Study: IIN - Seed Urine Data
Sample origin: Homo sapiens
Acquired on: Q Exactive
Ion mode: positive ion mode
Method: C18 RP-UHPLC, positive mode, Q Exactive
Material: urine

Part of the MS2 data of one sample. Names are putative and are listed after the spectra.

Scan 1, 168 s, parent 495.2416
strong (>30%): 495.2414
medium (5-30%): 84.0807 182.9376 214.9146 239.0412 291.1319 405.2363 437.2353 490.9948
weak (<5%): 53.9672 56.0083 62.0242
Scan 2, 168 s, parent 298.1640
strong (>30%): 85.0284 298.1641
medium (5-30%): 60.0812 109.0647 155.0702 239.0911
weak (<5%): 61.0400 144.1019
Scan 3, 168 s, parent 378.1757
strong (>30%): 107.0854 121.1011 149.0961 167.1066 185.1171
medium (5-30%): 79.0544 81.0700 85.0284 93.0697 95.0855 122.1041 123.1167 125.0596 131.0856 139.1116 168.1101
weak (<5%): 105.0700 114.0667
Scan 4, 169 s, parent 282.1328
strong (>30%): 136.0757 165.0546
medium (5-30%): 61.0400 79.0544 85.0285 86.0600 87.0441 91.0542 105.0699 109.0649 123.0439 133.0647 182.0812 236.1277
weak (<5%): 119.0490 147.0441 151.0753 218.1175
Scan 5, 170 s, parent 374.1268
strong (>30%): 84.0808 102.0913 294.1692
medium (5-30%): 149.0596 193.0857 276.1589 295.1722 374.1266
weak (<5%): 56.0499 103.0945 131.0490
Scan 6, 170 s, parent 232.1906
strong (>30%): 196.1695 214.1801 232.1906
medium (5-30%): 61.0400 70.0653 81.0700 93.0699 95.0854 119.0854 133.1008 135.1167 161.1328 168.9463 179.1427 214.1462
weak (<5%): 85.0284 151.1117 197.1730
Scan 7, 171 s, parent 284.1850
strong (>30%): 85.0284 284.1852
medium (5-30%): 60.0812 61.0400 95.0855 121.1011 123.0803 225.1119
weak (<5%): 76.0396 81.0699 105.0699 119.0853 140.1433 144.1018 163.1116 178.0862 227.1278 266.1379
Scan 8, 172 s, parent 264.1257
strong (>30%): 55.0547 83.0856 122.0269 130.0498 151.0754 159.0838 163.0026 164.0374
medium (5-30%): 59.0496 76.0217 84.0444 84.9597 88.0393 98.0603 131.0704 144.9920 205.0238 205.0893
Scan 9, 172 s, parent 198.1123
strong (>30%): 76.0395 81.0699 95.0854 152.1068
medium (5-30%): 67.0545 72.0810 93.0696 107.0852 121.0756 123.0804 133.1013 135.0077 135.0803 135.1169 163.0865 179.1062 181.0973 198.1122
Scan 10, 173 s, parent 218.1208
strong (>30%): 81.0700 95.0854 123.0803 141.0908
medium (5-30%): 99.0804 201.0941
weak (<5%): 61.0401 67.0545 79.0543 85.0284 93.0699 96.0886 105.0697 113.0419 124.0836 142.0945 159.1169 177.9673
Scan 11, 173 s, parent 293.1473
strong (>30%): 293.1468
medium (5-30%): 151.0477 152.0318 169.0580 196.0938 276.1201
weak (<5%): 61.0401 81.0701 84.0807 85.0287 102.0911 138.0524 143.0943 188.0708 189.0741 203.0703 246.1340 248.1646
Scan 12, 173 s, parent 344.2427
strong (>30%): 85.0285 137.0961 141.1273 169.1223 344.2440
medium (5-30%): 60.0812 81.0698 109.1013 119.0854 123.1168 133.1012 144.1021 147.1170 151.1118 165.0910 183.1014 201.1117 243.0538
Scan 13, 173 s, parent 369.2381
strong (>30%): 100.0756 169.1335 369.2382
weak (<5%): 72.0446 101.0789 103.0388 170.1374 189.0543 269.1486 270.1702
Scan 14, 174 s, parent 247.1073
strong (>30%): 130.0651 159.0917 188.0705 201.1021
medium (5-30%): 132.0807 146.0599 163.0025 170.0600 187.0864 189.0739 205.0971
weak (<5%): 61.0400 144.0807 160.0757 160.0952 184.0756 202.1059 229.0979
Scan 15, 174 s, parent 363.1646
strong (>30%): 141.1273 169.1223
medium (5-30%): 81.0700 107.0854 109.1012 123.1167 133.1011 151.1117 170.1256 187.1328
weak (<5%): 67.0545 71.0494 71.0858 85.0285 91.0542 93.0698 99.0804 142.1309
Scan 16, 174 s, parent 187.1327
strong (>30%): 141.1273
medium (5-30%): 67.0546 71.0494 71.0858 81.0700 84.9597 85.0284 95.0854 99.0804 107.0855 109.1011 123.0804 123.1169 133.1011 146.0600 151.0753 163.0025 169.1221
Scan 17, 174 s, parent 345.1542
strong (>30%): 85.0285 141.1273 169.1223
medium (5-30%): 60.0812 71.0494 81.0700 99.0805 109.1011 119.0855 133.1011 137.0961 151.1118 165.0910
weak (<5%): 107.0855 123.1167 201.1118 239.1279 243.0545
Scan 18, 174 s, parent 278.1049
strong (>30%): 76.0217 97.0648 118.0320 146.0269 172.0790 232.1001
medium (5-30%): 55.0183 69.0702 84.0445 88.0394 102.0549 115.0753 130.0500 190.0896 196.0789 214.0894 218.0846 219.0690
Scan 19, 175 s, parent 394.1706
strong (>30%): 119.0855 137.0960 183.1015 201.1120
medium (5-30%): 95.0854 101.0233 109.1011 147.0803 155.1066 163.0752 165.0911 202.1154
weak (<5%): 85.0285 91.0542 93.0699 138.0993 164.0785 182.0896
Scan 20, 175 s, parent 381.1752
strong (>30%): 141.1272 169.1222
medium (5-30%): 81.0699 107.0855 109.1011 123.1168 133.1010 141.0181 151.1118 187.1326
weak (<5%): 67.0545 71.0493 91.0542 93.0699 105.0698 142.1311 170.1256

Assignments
1 (495.2416): Unassigned.
2 (298.1640): Ion formula C15H24NO5+; adduct and structure open. Another ion of the same compound would help confirm this.
Fragment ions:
- 60.0812 C3H10N+
- 85.0284 C4H5O2+
- 109.0647 C7H9O+ (loss of C8H15NO4)
- 155.0702 C8H11O3+ (loss of C7H13NO2)
- 239.0911 C12H15O5+ (loss of C3H9N)
- 298.1641 C15H24NO5+ precursor
3 (378.1757): Level 3: related to the [M+NH4]+ ion of [(2S,3R,4S,5S,6R)-3,4,5-trihydroxy-6-(hydroxymethyl)oxan-2-yl] (2E,6E)-8-hydroxy-2,6-dimethylocta-2,6-dienoate, CC(=CCO)CCC=C(C)C(=O)OC1OC(CO)C(O)C(O)C1O, with +O -H2 (+13.9793 Da). That gives C16H24O9 ([M+NH4]+). The link is tentative.
Fragment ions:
- 79.0544 C6H7+
- 81.0700 C6H9+
- 85.0284 C4H5O2+
- 93.0697 C7H9+
- 95.0855 C7H11+
- 105.0700 C8H9+
- 107.0854 C8H11+
- 121.1011 C9H13+
- 123.1167 C9H15+
- 125.0596 C7H9O2+
- 131.0856 C10H11+
- 139.1116 C9H15O+
- 149.0961 C10H13O+
- 167.1066 C10H15O2+
- 185.1171 C10H17O3+ (loss of C6H11NO6)
4 (282.1328): Likely formula C14H19NO5 ([M+H]+, ion C14H20NO5+). Class: Carboxylic acids and derivatives.
Possible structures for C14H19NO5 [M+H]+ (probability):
- CC(C)C(O)C(=O)NC(Cc1ccc(O)cc1)C(=O)O (in silico) 0.11
- none of these 0.89
Fragment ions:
- 79.0544 C6H7+
- 85.0285 C4H5O2+ (loss of C10H15NO3)
- 86.0600 C4H8NO+ (loss of C10H12O4)
- 87.0441 C4H7O2+ (loss of C10H13NO3)
- 91.0542 C7H7+ (loss of C7H13NO5)
- 105.0699 C8H9+ (loss of C6H11NO5)
- 109.0649 C7H9O+ (loss of C7H11NO4)
- 119.0490 C8H7O+ (loss of C6H13NO4)
- 123.0439 C7H7O2+ (loss of C7H13NO3)
- 133.0647 C9H9O+ (loss of C5H11NO4)
- 136.0757 C8H10NO+ (loss of C6H10O4)
- 147.0441 C9H7O2+ (loss of C5H13NO3)
- 151.0753 C9H11O2+ (loss of C5H9NO3)
- 165.0546 C9H9O3+ (loss of C5H11NO2)
- 182.0812 C9H12NO3+ (loss of C5H8O2)
- 218.1175 C13H16NO2+ (loss of CH2O2 + H2O)
- 236.1277 C13H18NO3+ (loss of CH2O2)
5 (374.1268): Likely formula C16H23NO7S ([M+H]+, ion C16H24NO7S+).
Possible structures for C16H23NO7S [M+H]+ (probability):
- O=C(CCCCc1ccc(O)c(OS(=O)(=O)O)c1)N1CCC(O)CC1 0.46
- O=C(CCCCc1ccc(O)c(OS(=O)(=O)O)c1)N1CCCC(O)C1 (in silico) 0.03
- none of these 0.51
Fragment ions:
- 84.0808 C5H10N+
- 102.0913 C5H12NO+
- 131.0490 C9H7O+
- 149.0596 C9H9O2+
- 193.0857 C11H13O3+ (loss of C5H11NO4S)
- 276.1589 C16H22NO3+ (loss of H2O4S)
- 294.1692 C16H24NO4+ (loss of SO3)
- 374.1266 C16H24NO7S+ precursor
6 (232.1906): Likely formula C12H25NO3 ([M+H]+, ion C12H26NO3+).
Fragment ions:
- 70.0653 C4H8N+ (loss of C8H18O3)
- 81.0700 C6H9+ (loss of C6H17NO3)
- 93.0699 C7H9+ (loss of C5H17NO3)
- 95.0854 C7H11+ (loss of C5H15NO3)
- 119.0854 C9H11+ (loss of C3H15NO3)
- 133.1008 C10H13+ (loss of C2H13NO3)
- 135.1167 C10H15+ (loss of C2H11NO3)
- 161.1328 C12H17+ (loss of H9NO3)
- 179.1427 C12H19O+ (loss of 2 H2O + NH3)
- 196.1695 C12H22NO+ (loss of 2 H2O)
- 214.1801 C12H24NO2+ (loss of H2O)
- 232.1906 C12H26NO3+ precursor
7 (284.1850): Level 3: CAR 8:2 | C15H25NO4 | [M+H]+.
Fragment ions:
- 60.0812 C3H10N+
- 85.0284 C4H5O2+ (loss of C11H21NO2)
- 95.0855 C7H11+ (loss of C8H15NO4)
- 121.1011 C9H13+ (loss of C6H13NO4)
- 123.0803 C8H11O+ (loss of C7H15NO3)
- 225.1119 C12H17O4+ (loss of C3H9N)
- 284.1852 C15H26NO4+ precursor
8 (264.1257): Likely formula C11H21NO4S ([M+H]+, ion C11H22NO4S+). Class: Carboxylic acids and derivatives.
Fragment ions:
- 55.0547 C4H7+
- 59.0496 C3H7O+
- 76.0217 C2H6NS+ (loss of C9H16O4)
- 83.0856 C6H11+ (loss of C5H11NO4S)
- 84.0444 C4H6NO+ (loss of C7H16O3S)
- 88.0393 C3H6NO2+ (loss of C8H16O2S)
- 98.0603 C5H8NO+ (loss of C6H14O3S)
- 122.0269 C3H8NO2S+ (loss of C8H14O2)
- 130.0498 C5H8NO3+ (loss of C6H14OS)
- 131.0704 C6H11O3+ (loss of C5H11NOS)
- 151.0754 C9H11O2+ (loss of C2H11NO2S)
- 159.0838 C8H15OS+ (loss of C3H7NO3)
- 164.0374 C5H10NO3S+ (loss of C6H12O)
- 205.0893 C9H17O3S+ (loss of C2H5NO)
9 (198.1123): Ion formula C10H16NO3+; adduct and structure open. Class: Carboxylic acids and derivatives.
Possible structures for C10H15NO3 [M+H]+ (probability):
- Octadienoylglycine, CCCC=CCCC(=O)N=CC(=O)O 0.29
- none of these 0.71
Fragment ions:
- 67.0545 C5H7+ (loss of C5H9NO3)
- 72.0810 C4H10N+ (loss of C6H6O3)
- 76.0395 C2H6NO2+ (loss of C8H10O)
- 81.0699 C6H9+ (loss of C4H7NO3)
- 93.0696 C7H9+ (loss of C3H7NO3)
- 95.0854 C7H11+ (loss of C3H5NO3)
- 107.0852 C8H11+ (loss of C2H5NO3)
- 123.0804 C8H11O+ (loss of C2H5NO2)
- 135.0803 C9H11O+ (loss of CH5NO2)
- 152.1068 C9H14NO+ (loss of CH2O2)
- 198.1122 C10H16NO3+ precursor
10 (218.1208): Best ion formula, uncertain: C10H20NO2S+.
Fragment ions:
- 81.0700 C6H9+ (loss of C4H11NO2S)
- 95.0854 C7H11+ (loss of C3H9NO2S)
- 99.0804 C6H11O+ (loss of C4H9NOS)
- 105.0697 C8H9+ (loss of C2H11NO2S)
- 123.0803 C8H11O+ (loss of C2H9NOS)
- 141.0908 C8H13O2+ (loss of C2H7NS)
- 201.0941 C10H17O2S+ (loss of NH3)
11 (293.1473): Likely formula C13H22N2O4 ([M+Na]+, ion C13H22N2NaO4+). Class: Carboxylic acids and derivatives.
Fragment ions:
- 81.0701 C6H9+
- 84.0807 C5H10N+
- 85.0287 C4H5O2+
- 102.0911 C5H12NO+ (loss of C8H10NNaO3)
- 138.0524 C5H9NNaO2+ (loss of C8H13NO2)
- 151.0477 C5H8N2NaO2+ (loss of C8H14O2)
- 152.0318 C5H7NNaO3+ (loss of C8H15NO)
- 169.0580 C5H10N2NaO3+ (loss of C8H12O)
- 188.0708 C11H10NO2+ (loss of C2H12NNaO2)
- 196.0938 C8H15NNaO3+ (loss of C5H7NO)
- 276.1201 C13H19NNaO4+ (loss of NH3)
- 293.1468 C13H22N2NaO4+ precursor
12 (344.2427): [M+H]+ of CAR 11:1;O, C18H33NO5 (rule-based lipid annotation).
Fragment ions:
- 60.0812 C3H10N+
- 81.0698 C6H9+
- 85.0285 C4H5O2+
- 109.1013 C8H13+
- 119.0854 C9H11+
- 123.1168 C9H15+
- 133.1012 C10H13+
- 137.0961 C9H13O+
- 141.1273 C9H17O+
- 144.1021 C7H14NO2+
- 147.1170 C11H15+ (loss of C7H19NO5)
- 151.1118 C10H15O+ (loss of C8H19NO4)
- 165.0910 C10H13O2+ (loss of C8H21NO3)
- 169.1223 C10H17O2+ (loss of C8H17NO3)
- 183.1014 C10H15O3+ (loss of C8H19NO2)
- 201.1117 C10H17O4+ (loss of C8H17NO)
- 344.2440 C18H34NO5+ precursor
13 (369.2381): Best ion formula, uncertain: C19H33N2O5+.
Fragment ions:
- 100.0756 C5H10NO+
- 169.1335 C9H17N2O+
- 369.2382 C19H33N2O5+ precursor
14 (247.1073): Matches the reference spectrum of N-Acetyltryptophan. Formula C13H14N2O3, ion [M+H]+, structure CC(=O)NC(Cc1c[nH]c2ccccc12)C(=O)O. Belongs to Organic acids and derivatives > Carboxylic acids and derivatives.
Fragment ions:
- 130.0651 C9H8N+ indolylmethyl (quinolinium)
- 132.0807 C9H10N+ (piece *Cc1c[nH]c2ccccc12)
- 144.0807 C10H10N+ (loss of C3H5NO3)
- 146.0599 C9H8NO+ (loss of C4H7NO2)
- 159.0917 C10H11N2+ tryptophan immonium
- 160.0757 C10H10NO+ (loss of C3H5NO2)
- 170.0600 C11H8NO+ (loss of C2H7NO2)
- 184.0756 C12H10NO+ (loss of CH5NO2)
- 187.0864 C11H11N2O+ (loss of C2H4O2)
- 188.0705 C11H10NO2+ (piece *C(Cc1c[nH]c2ccccc12)C(=O)O)
- 201.1021 C12H13N2O+ (loss of CH2O2)
- 205.0971 C11H13N2O2+ (loss of C2H2O)
- 229.0979 C13H13N2O2+ (loss of H2O)
15 (363.1646): Likely formula C16H26O9 ([M+H]+, ion C16H27O9+).
Fragment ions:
- 71.0494 C4H7O+
- 81.0700 C6H9+
- 99.0804 C6H11O+
- 107.0854 C8H11+
- 109.1012 C8H13+
- 123.1167 C9H15+
- 133.1011 C10H13+
- 141.1273 C9H17O+
- 151.1117 C10H15O+
- 169.1223 C10H17O2+ (loss of C6H10O7)
- 187.1328 C10H19O3+ (loss of C6H8O6)
16 (187.1327): Ion formula C10H19O3+; adduct and structure open.
Fragment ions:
- 67.0546 C5H7+ (loss of C5H12O3)
- 71.0494 C4H7O+ (loss of C6H12O2)
- 71.0858 C5H11+ (loss of C5H8O3)
- 81.0700 C6H9+ (loss of C4H10O3)
- 85.0284 C4H5O2+ (loss of C6H14O)
- 95.0854 C7H11+ (loss of C3H8O3)
- 99.0804 C6H11O+ (loss of C4H8O2)
- 107.0855 C8H11+ (loss of C2H8O3)
- 109.1011 C8H13+ (loss of C2H6O3)
- 123.0804 C8H11O+ (loss of C2H8O2)
- 123.1169 C9H15+ (loss of CH2O2 + H2O)
- 133.1011 C10H13+ (loss of 3 H2O)
- 141.1273 C9H17O+ (loss of CH2O2)
- 169.1221 C10H17O2+ (loss of H2O)
17 (345.1542): Ion formula C16H25O8+; adduct and structure open.
Fragment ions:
- 71.0494 C4H7O+
- 81.0700 C6H9+
- 85.0285 C4H5O2+
- 99.0805 C6H11O+
- 107.0855 C8H11+
- 109.1011 C8H13+
- 119.0855 C9H11+
- 123.1167 C9H15+
- 133.1011 C10H13+
- 137.0961 C9H13O+
- 141.1273 C9H17O+
- 151.1118 C10H15O+ (loss of C6H10O7)
- 165.0910 C10H13O2+ (loss of C6H12O6)
- 169.1223 C10H17O2+ (loss of C6H8O6)
- 201.1118 C10H17O4+ (loss of C6H8O4)
- 239.1279 C13H19O4+ (loss of C3H6O4)
18 (278.1049): Likely formula C11H19NO5S ([M+H]+, ion C11H20NO5S+). Class: Carboxylic acids and derivatives.
Possible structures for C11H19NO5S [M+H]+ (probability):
- 6-(2-acetamido-2-carboxyethyl)sulfanylhexanoic acid, CC(=O)NC(CSCCCCCC(=O)O)C(=O)O 0.12
- CCCC(CC(=O)O)SCC(NC(C)=O)C(=O)O (in silico) 0.12
- none of these 0.76
Fragment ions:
- 55.0183 C3H3O+
- 69.0702 C5H9+
- 76.0217 C2H6NS+
- 84.0445 C4H6NO+ (loss of C7H14O4S)
- 88.0394 C3H6NO2+ (loss of C8H14O3S)
- 97.0648 C6H9O+ (loss of C5H11NO4S)
- 102.0549 C4H8NO2+ (loss of C7H12O3S)
- 115.0753 C6H11O2+ (loss of C5H9NO3S)
- 118.0320 C4H8NOS+ (loss of C7H12O4)
- 130.0500 C5H8NO3+ (loss of C6H12O2S)
- 146.0269 C5H8NO2S+ (loss of C6H12O3)
- 172.0790 C8H14NOS+ (loss of C3H6O4)
- 190.0896 C8H16NO2S+ (loss of C3H4O3)
- 196.0789 C10H14NOS+ (loss of CH6O4)
- 214.0894 C10H16NO2S+ (loss of CH2O2 + H2O)
- 218.0846 C9H16NO3S+ (loss of C2H4O2)
- 219.0690 C9H15O4S+ (loss of C2H5NO)
- 232.1001 C10H18NO3S+ (loss of CH2O2)
19 (394.1706): Likely formula C16H24O10 ([M+NH4]+, ion C16H28NO10+).
Fragment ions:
- 91.0542 C7H7+
- 93.0699 C7H9+
- 95.0854 C7H11+
- 101.0233 C4H5O3+
- 109.1011 C8H13+
- 119.0855 C9H11+
- 137.0960 C9H13O+
- 147.0803 C10H11O+
- 155.1066 C9H15O2+
- 163.0752 C10H11O2+
- 165.0911 C10H13O2+
- 183.1015 C10H15O3+
- 201.1120 C10H17O4+ (loss of C6H11NO6)
20 (381.1752): Likely formula C16H28O10 ([M+H]+, ion C16H29O10+).
Fragment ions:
- 81.0699 C6H9+
- 107.0855 C8H11+
- 109.1011 C8H13+
- 123.1168 C9H15+
- 133.1010 C10H13+
- 141.0181 C6H5O4+
- 141.1272 C9H17O+
- 151.1118 C10H15O+
- 169.1222 C10H17O2+
- 187.1326 C10H19O3+ (loss of C6H10O7)
